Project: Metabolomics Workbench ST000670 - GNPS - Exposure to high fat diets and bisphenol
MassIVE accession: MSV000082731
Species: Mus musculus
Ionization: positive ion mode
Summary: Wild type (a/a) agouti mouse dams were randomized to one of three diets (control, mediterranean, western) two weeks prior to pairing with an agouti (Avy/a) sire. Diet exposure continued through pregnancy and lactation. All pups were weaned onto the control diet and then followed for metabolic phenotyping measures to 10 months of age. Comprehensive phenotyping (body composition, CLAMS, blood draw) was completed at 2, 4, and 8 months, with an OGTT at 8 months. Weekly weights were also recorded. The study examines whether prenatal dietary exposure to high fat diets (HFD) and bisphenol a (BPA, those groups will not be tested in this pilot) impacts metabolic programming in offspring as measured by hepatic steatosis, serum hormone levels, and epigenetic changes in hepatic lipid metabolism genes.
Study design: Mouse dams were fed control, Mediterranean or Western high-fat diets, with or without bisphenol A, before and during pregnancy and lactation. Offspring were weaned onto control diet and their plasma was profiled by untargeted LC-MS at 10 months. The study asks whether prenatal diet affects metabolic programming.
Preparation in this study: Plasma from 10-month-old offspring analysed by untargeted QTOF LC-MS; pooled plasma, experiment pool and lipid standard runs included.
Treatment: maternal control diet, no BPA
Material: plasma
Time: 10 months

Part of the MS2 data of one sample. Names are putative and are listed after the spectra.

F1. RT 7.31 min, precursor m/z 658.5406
peak_mz: 133.100; height: 0.012
peak_mz: 175.148; height: 0.011
peak_mz: 189.163; height: 0.010
peak_mz: 203.178; height: 0.034
peak_mz: 245.225; height: 0.017
peak_mz: 263.236; height: 0.019
peak_mz: 269.226; height: 0.050; ion: C20H29+
peak_mz: 285.221; height: 0.011
peak_mz: 287.236; height: 0.090; ion: C20H31O+
peak_mz: 311.258; height: 0.015
peak_mz: 335.255; height: 0.010
peak_mz: 337.274; height: 1.000; ion: C21H37O3+
peak_mz: 339.289; height: 0.048; ion: C21H39O3+
peak_mz: 361.273; height: 0.122; ion: C23H37O3+
peak_mz: 599.502; height: 0.113; ion: C39H67O4+ (C2H5NO lost)
peak_mz: 617.512; height: 0.076; ion: C39H69O5+ (C2H3N lost)
peak_mz: 623.503; height: 0.191; ion: C41H67O4+ (H2O + NH3 lost)
peak_mz: 634.541; height: 0.048
peak_mz: 641.514; height: 0.333; ion: C41H69O5+ (NH3 lost)
peak_mz: 658.540; height: 0.719; ion: C41H72NO5+ (precursor)
F2. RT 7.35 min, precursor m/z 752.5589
peak_mz: 203.179; height: 0.013
peak_mz: 269.226; height: 0.013
peak_mz: 294.315; height: 0.014
peak_mz: 307.299; height: 0.017; ion: C21H39O+
peak_mz: 330.279; height: 0.005
peak_mz: 361.274; height: 0.395; ion: C23H37O3+
peak_mz: 392.293; height: 0.231
peak_mz: 466.328; height: 0.009
peak_mz: 484.282; height: 0.036; ion: C25H43NO6P+
peak_mz: 579.534; height: 0.010
peak_mz: 611.540; height: 0.139; ion: C41H71O3+ (C2H8NO4P lost)
peak_mz: 734.545; height: 0.017; ion: C43H77NO6P+ (H2O lost)
peak_mz: 742.534; height: 0.029
peak_mz: 750.151; height: 0.007
peak_mz: 752.558; height: 1.000; ion: C43H79NO7P+ (precursor)
F3. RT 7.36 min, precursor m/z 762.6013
peak_mz: 86.097; height: 0.008
peak_mz: 125.000; height: 0.019; ion: C2H6O4P+
peak_mz: 184.073; height: 0.436; ion: C5H15NO4P+
peak_mz: 184.960; height: 0.017
peak_mz: 185.072; height: 0.008
peak_mz: 492.344; height: 0.007
peak_mz: 510.355; height: 0.011
peak_mz: 579.533; height: 0.006
peak_mz: 760.158; height: 0.046
peak_mz: 760.583; height: 0.016
peak_mz: 762.598; height: 1.000; ion: C42H85NO8P+ (precursor)
F4. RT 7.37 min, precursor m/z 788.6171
peak_mz: 86.097; height: 0.010
peak_mz: 125.000; height: 0.025; ion: C2H6O4P+
peak_mz: 184.073; height: 0.371; ion: C5H15NO4P+
peak_mz: 184.851; height: 0.010
peak_mz: 184.864; height: 0.014
peak_mz: 184.960; height: 0.024
peak_mz: 185.068; height: 0.025
peak_mz: 185.168; height: 0.017
peak_mz: 504.345; height: 0.008
peak_mz: 506.360; height: 0.006
peak_mz: 524.371; height: 0.020; ion: C26H55NO7P+
peak_mz: 605.549; height: 0.009
peak_mz: 762.602; height: 0.008
peak_mz: 786.092; height: 0.070
peak_mz: 788.613; height: 1.000; ion: C44H87NO8P+ (precursor)
F5. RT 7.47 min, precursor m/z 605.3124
peak_mz: 159.080; height: 0.006; ion: C11H11O+
peak_mz: 213.163; height: 0.009; ion: C16H21+
peak_mz: 215.143; height: 0.019; ion: C15H19O+
peak_mz: 223.052; height: 0.034; ion: C11H12O3P+
peak_mz: 241.062; height: 0.011
peak_mz: 243.174; height: 0.010; ion: C17H23O+
peak_mz: 271.206; height: 0.049; ion: C19H27O+
peak_mz: 279.115; height: 0.136
peak_mz: 297.126; height: 0.019
peak_mz: 335.178; height: 0.110; ion: C19H28O3P+
peak_mz: 343.087; height: 0.014
peak_mz: 353.189; height: 0.005
peak_mz: 361.097; height: 0.010
peak_mz: 399.149; height: 0.006
peak_mz: 417.158; height: 0.006
peak_mz: 437.128; height: 0.007
peak_mz: 493.191; height: 0.016
peak_mz: 549.253; height: 0.027
peak_mz: 603.388; height: 0.007
peak_mz: 605.316; height: 1.000; ion: C33H51O6P2+ (precursor)
F6. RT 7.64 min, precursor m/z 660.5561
peak_mz: 203.178; height: 0.033
peak_mz: 265.252; height: 0.014
peak_mz: 269.226; height: 0.056; ion: C20H29+
peak_mz: 287.237; height: 0.103; ion: C20H31O+
peak_mz: 313.274; height: 0.020
peak_mz: 337.273; height: 0.069; ion: C21H37O3+
peak_mz: 339.290; height: 1.000; ion: C21H39O3+
peak_mz: 361.274; height: 0.141; ion: C23H37O3+
peak_mz: 575.503; height: 0.045; ion: C37H67O4+ (C4H7NO lost)
peak_mz: 613.179; height: 0.017
peak_mz: 625.519; height: 0.118; ion: C41H69O4+ (H2O + NH3 lost)
peak_mz: 643.531; height: 0.276; ion: C41H71O5+ (NH3 lost)
peak_mz: 660.557; height: 0.753; ion: C41H74NO5+ (precursor)
F7. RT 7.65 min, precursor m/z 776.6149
peak_mz: 124.998; height: 0.005
peak_mz: 184.073; height: 0.257; ion: C5H15NO4P+
peak_mz: 269.223; height: 0.006
peak_mz: 337.271; height: 0.005
peak_mz: 339.289; height: 0.063; ion: C21H39O3+
peak_mz: 361.271; height: 0.028; ion: C23H37O3+
peak_mz: 385.271; height: 0.007
peak_mz: 406.310; height: 0.014
peak_mz: 581.541; height: 0.005
peak_mz: 625.516; height: 0.027
peak_mz: 625.561; height: 0.009
peak_mz: 635.590; height: 0.007
peak_mz: 643.527; height: 0.031; ion: C41H71O5+ (C2H16NO3P lost)
peak_mz: 660.554; height: 0.047; ion: C41H74NO5+ (C2H13O3P lost)
peak_mz: 663.441; height: 0.006
peak_mz: 766.587; height: 0.203
peak_mz: 774.139; height: 0.010
peak_mz: 776.616; height: 1.000; ion: C43H87NO8P+ (precursor)
F8. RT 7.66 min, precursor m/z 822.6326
peak_mz: 184.073; height: 0.242; ion: C5H15NO4P+
peak_mz: 639.584; height: 0.014
peak_mz: 681.582; height: 0.012
peak_mz: 763.582; height: 0.027; ion: C45H82NO6P+•
peak_mz: 814.632; height: 0.241
peak_mz: 820.005; height: 0.005
peak_mz: 822.639; height: 1.000; ion: C48H89NO7P+ (precursor)
F9. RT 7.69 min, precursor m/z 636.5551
peak_mz: 245.227; height: 0.013
peak_mz: 263.237; height: 0.034
peak_mz: 265.252; height: 0.015
peak_mz: 337.274; height: 0.643; ion: C21H37O3+
peak_mz: 339.290; height: 0.702; ion: C21H39O3+
peak_mz: 527.481; height: 0.011
peak_mz: 601.520; height: 1.000; ion: C39H69O4+ (H2O + NH3 lost)
peak_mz: 615.495; height: 0.122
peak_mz: 619.530; height: 0.269; ion: C39H71O5+ (NH3 lost)
peak_mz: 636.556; height: 0.665; ion: C39H74NO5+ (precursor)
F10. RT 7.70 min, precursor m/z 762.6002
peak_mz: 184.073; height: 0.183; ion: C5H15NO4P+
peak_mz: 185.076; height: 0.006
peak_mz: 495.268; height: 0.008
peak_mz: 551.329; height: 0.009
peak_mz: 580.540; height: 0.012
peak_mz: 607.389; height: 0.011
peak_mz: 621.562; height: 0.007
peak_mz: 663.453; height: 0.019
peak_mz: 721.506; height: 0.156
peak_mz: 762.600; height: 1.000; ion: C42H85NO8P+ (precursor)
F11. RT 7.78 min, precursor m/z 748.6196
peak_mz: 125.000; height: 0.005
peak_mz: 184.073; height: 0.296; ion: C5H15NO4P+
peak_mz: 496.266; height: 0.009
peak_mz: 551.330; height: 0.008
peak_mz: 552.331; height: 0.005
peak_mz: 565.554; height: 0.189; ion: C37H73O3+ (C5H14NO4P lost)
peak_mz: 601.519; height: 0.015; ion: C39H69O4+ (C3H18NO3P lost)
peak_mz: 617.180; height: 0.014
peak_mz: 619.551; height: 0.005
peak_mz: 664.451; height: 0.026
peak_mz: 664.590; height: 0.012
peak_mz: 677.576; height: 0.028
peak_mz: 706.573; height: 0.142; ion: C39H81NO7P+ (C3H6 lost)
peak_mz: 746.214; height: 0.011
peak_mz: 748.620; height: 1.000; ion: C42H87NO7P+ (precursor)
F12. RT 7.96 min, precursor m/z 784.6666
peak_mz: 184.073; height: 0.023
peak_mz: 252.268; height: 0.018
peak_mz: 264.269; height: 0.227; ion: C18H34N+
peak_mz: 282.279; height: 0.025
peak_mz: 574.592; height: 0.019
peak_mz: 586.592; height: 0.116; ion: C40H76NO+ (C6H14O7 lost)
peak_mz: 588.608; height: 0.022
peak_mz: 604.603; height: 0.460; ion: C40H78NO2+ (C6H12O6 lost)
peak_mz: 622.613; height: 0.062; ion: C40H80NO3+ (C6H10O5 lost)
peak_mz: 643.595; height: 0.080
peak_mz: 766.655; height: 1.000; ion: C46H88NO7+ (H2O lost)
peak_mz: 784.660; height: 0.470; ion: C46H90NO8+ (precursor)

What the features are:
F1 (658.5406): Fragments are those of a diacylglycerol. Mass fits DG 18:2_20:4, C41H68O5, as [M+NH4]+.
F2 (752.5589): [M+H]+ of PE O-38:5, C43H78NO7P.
F3 (762.6013): Fragments are those of a phosphatidylcholine. Mass fits PC 34:0, C42H84NO8P, as [M+H]+. Only the total of carbons and double bonds is known.
F4 (788.6171): Fragments are those of a phosphatidylcholine. Mass fits PC 36:1, C44H86NO8P, as [M+H]+.
F5 (605.3124): Bis (2,4-di-tert-butylphenyl) pentaerythritol diphosphite, C33H50O6P2, [M+H]+, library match (level 2). SMILES C(C)(C)(C)c1cc(C(C)(C)C)ccc1OP1OCC2(COP(Oc3ccc(C(C)(C)C)cc3C(C)(C)C)OC2)CO1
F6 (660.5561): Level 3: DG 18:1_20:4 | C41H70O5 | [M+NH4]+. Chain lengths come from the fragments; sn-positions and double-bond positions are open.
F7 (776.6149): [M+H]+ of PC 35:0, C43H86NO8P (rule-based lipid annotation). Only the total of carbons and double bonds is known.
F8 (822.6326): Lipid: PC O-40:5 (C48H88NO7P, [M+H]+). Only the total of carbons and double bonds is known.
F9 (636.5551): DG 18:1_18:2, C39H70O5, [M+NH4]+; diacylglycerol by its class-specific fragments.
F10 (762.6002): [M+H]+ of PC 34:0, C42H84NO8P (rule-based lipid annotation).
F11 (748.6196): Level 3: PC O-34:0 | C42H86NO7P | [M+H]+. Sum composition; the individual chains are not resolved.
F12 (784.6666): Likely formula C46H89NO8 ([M+H]+, ion C46H90NO8+). Likely class: Sphingolipids.
